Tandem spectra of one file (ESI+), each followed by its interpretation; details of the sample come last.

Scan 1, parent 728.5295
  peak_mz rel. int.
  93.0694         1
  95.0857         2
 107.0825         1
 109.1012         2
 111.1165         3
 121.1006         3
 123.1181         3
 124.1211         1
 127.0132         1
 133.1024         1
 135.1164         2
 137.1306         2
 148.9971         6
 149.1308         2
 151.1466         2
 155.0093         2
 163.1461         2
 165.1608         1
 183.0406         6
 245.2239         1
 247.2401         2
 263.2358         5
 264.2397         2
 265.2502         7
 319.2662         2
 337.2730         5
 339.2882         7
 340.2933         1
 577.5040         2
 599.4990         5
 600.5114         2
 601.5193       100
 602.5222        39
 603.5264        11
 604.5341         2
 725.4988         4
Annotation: No annotation. Observed at 11.1 min.

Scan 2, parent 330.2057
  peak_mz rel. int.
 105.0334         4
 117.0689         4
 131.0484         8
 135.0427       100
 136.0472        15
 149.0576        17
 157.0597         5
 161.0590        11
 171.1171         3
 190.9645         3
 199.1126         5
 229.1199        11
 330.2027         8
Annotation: Ion formula C20H28NO3+; adduct and structure open. Likely class: Benzodioxoles. Confidence 1.00. Observed at 7.0 min.
Peaks:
  131.0484 C9H7O+ loss of C11H21NO2
  135.0427 C8H7O2+ loss of C12H21NO
  161.0590 C10H9O2+ loss of C10H19NO
  229.1199 C15H17O2+ loss of C5H11NO
  330.2027 C20H28NO3+ precursor

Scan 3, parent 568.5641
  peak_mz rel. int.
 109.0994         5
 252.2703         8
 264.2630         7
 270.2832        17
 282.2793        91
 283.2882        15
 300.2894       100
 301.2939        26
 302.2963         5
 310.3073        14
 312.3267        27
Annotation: Ion formula C36H74NO3+; adduct and structure open. Confidence 0.92. Observed at 9.0 min.
Peaks:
  282.2793 C18H36NO+
  300.2894 C18H38NO2+
  310.3073 C20H40NO+
  312.3267 C20H42NO+

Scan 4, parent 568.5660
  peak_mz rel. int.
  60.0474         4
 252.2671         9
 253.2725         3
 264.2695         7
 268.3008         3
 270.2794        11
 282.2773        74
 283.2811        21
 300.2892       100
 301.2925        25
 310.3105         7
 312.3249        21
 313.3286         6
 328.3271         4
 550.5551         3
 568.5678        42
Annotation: Ion formula C36H74NO3+; adduct and structure open. Confidence 0.92. Observed at 9.5 min.
Peaks:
  252.2671 C17H34N+
  270.2794 C17H36NO+
  282.2773 C18H36NO+
  300.2892 C18H38NO2+
  310.3105 C20H40NO+
  312.3249 C20H42NO+
  568.5678 C36H74NO3+ precursor

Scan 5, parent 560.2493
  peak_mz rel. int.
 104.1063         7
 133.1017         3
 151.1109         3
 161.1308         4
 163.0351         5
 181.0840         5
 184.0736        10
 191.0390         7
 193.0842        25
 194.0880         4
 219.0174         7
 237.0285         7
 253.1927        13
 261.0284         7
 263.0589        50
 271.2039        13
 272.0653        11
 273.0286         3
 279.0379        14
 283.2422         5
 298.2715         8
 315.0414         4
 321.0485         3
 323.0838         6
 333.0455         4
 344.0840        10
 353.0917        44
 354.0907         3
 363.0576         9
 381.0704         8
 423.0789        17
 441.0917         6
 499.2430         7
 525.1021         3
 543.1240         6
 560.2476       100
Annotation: Unknown. Observed at 5.8 min.

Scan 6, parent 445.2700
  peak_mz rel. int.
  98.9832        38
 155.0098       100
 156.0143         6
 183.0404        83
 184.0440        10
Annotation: Ion formula C23H42O6P+; adduct and structure open. Another ion of the same compound would help confirm this. Confidence 0.91. Observed at 7.5 min.
Peaks:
  98.9832 H4O4P+
  155.0098 C3H8O5P+
  183.0404 C5H12O5P+

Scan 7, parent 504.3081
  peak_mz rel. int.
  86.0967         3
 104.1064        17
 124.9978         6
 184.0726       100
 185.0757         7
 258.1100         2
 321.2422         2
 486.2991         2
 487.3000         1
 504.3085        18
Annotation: lysophosphatidylcholine; LPC 17:3; C25H46NO7P; [M+H]+. Double-bond position and branching are not determined. Observed at 6.3 min.
Peaks:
  104.1064 C5H14NO+
  184.0726 C5H15NO4P+
  504.3085 C25H47NO7P+ precursor

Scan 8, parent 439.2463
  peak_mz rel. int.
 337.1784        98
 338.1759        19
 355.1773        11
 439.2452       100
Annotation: Likely formula C25H36O5 ([M+Na]+, ion C25H36NaO5+). Confidence 0.95. Observed at 7.5 min.
Peaks:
  337.1784 C22H25O3+ loss of C3H11NaO2
  439.2452 C25H36NaO5+ precursor

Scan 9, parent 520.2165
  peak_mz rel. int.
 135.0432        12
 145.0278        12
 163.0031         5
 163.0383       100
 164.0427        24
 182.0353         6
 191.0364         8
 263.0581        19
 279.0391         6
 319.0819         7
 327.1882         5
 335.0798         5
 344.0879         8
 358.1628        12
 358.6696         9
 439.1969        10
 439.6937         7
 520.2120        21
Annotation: Not annotated. Observed at 6.1 min.

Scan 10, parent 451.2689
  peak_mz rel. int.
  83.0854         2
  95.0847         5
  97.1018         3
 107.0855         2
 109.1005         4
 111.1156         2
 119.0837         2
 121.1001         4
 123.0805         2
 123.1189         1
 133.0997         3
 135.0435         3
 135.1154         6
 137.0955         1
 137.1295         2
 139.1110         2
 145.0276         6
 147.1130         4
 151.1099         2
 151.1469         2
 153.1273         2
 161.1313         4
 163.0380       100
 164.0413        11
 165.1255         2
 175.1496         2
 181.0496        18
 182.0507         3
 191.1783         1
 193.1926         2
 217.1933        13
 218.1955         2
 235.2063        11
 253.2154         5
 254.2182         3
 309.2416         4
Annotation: Likely formula C25H38O7 ([M+H]+, ion C25H39O7+). Confidence 0.97. Observed at 6.1 min.
Peaks:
  95.0847 C7H11+
  121.1001 C9H13+
  135.1154 C10H15+
  145.0276 C9H5O2+
  163.0380 C9H7O3+
  181.0496 C9H9O4+
  217.1933 C16H25+
  253.2154 C16H29O2+ loss of C9H10O5
Chance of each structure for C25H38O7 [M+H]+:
  11% O=C(O)CCCCCCCCC(CCCCCCO)OC(=O)C=Cc1ccc(O)c(O)c1 (in silico)
  89% something else

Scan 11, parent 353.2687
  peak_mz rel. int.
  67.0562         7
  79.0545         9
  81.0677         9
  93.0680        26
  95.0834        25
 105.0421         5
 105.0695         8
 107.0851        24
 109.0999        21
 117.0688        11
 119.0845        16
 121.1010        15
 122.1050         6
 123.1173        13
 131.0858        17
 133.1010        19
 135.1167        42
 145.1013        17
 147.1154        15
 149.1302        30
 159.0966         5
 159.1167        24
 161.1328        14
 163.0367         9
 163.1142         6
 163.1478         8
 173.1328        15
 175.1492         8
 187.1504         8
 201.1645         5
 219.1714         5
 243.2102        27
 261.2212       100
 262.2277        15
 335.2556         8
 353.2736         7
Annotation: Likely formula C21H36O4 ([M+H]+, ion C21H37O4+). Likely class: Fatty Acyls. Confidence 0.98. Observed at 7.7 min.
Peaks:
  79.0545 C6H7+
  105.0695 C8H9+
  107.0851 C8H11+
  109.0999 C8H13+
  117.0688 C9H9+
  119.0845 C9H11+
  121.1010 C9H13+
  123.1173 C9H15+
  131.0858 C10H11+
  133.1010 C10H13+
  135.1167 C10H15+
  145.1013 C11H13+
  147.1154 C11H15+
  159.1167 C12H15+ loss of C9H22O4
  161.1328 C12H17+ loss of C9H20O4
  163.1478 C12H19+ loss of C9H18O4
  173.1328 C13H17+ loss of C8H20O4
  243.2102 C18H27+ loss of C3H10O4
  261.2212 C18H29O+ loss of C3H8O3
  262.2277 C18H30O+•
  335.2556 C21H35O3+ loss of H2O

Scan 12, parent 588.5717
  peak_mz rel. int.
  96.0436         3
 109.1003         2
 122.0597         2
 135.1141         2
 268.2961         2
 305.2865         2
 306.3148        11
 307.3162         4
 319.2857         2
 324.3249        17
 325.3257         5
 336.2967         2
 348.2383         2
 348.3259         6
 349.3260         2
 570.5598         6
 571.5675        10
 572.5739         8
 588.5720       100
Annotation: Ion formula C39H74NO2+; adduct and structure open. Confidence 0.98. Observed at 11.3 min.
Peaks:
  96.0436 C5H6NO+
  109.1003 C8H13+
  122.0597 C7H8NO+
  306.3148 C21H40N+
  319.2857 C21H37NO+•
  324.3249 C21H42NO+
  348.3259 C23H42NO+
  570.5598 C39H72NO+ loss of H2O
  571.5675 C39H73NO+•
  588.5720 C39H74NO2+ precursor

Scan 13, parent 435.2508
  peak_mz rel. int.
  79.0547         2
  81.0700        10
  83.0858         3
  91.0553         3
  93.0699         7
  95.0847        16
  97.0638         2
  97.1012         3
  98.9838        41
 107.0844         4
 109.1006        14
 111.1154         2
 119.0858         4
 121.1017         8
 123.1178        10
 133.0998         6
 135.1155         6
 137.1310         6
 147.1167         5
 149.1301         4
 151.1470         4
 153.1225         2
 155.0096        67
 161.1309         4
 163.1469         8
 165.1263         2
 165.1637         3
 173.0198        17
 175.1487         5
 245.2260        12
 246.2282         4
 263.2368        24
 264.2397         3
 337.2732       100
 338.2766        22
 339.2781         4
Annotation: Likely formula C21H39O7P ([M+H]+, ion C21H40O7P+). Likely class: Glycerophospholipids. Confidence 0.92. Observed at 7.2 min.
Peaks:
  81.0700 C6H9+
  93.0699 C7H9+
  95.0847 C7H11+
  98.9838 H4O4P+
  107.0844 C8H11+
  109.1006 C8H13+
  121.1017 C9H13+
  133.0998 C10H13+
  135.1155 C10H15+
  137.1310 C10H17+
  147.1167 C11H15+
  151.1470 C11H19+
  155.0096 C3H8O5P+
  161.1309 C12H17+
  163.1469 C12H19+
  173.0198 C3H10O6P+
  245.2260 C18H29+ loss of C3H11O7P
  263.2368 C18H31O+ loss of C3H9O6P
  337.2732 C21H37O3+ loss of H3PO4

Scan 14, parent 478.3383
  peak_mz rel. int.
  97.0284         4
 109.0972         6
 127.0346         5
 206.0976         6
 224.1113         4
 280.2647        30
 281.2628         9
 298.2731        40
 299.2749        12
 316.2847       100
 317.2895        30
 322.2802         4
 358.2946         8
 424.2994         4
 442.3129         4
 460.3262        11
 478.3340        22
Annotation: Likely formula C24H47NO8 ([M+H]+, ion C24H48NO8+). Likely class: Sphingolipids. Confidence 0.97. Observed at 5.9 min.
Peaks:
  224.1113 C8H18NO6+
  298.2731 C18H36NO2+ loss of C6H12O6
  316.2847 C18H38NO3+ loss of C6H10O5
  358.2946 C20H40NO4+ loss of C4H8O4
  460.3262 C24H46NO7+ loss of H2O
  478.3340 C24H48NO8+ precursor

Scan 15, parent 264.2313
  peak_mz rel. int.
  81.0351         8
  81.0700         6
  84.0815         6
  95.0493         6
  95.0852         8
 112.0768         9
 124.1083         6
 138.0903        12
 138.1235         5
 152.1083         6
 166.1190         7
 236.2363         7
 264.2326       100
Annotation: Ion formula C17H30NO+; adduct and structure open. Confidence 0.99. Observed at 7.9 min.
Peaks:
  81.0700 C6H9+ loss of C11H21NO
  84.0815 C5H10N+ loss of C12H20O
  95.0493 C6H7O+ loss of C11H23N
  95.0852 C7H11+ loss of C10H19NO
  138.0903 C8H12NO+ loss of C9H18
  236.2363 C16H30N+ loss of CO
  264.2326 C17H30NO+ precursor

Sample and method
Source given for the study: food metagenome
Mass spectrometer: maXis
Study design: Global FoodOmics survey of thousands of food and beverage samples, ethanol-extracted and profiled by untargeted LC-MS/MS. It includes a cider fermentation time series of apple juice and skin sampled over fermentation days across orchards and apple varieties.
Extract: ethanol-water
Method: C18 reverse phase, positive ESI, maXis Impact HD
Material: food
Project: GFOP - Food - Plate1-26;28
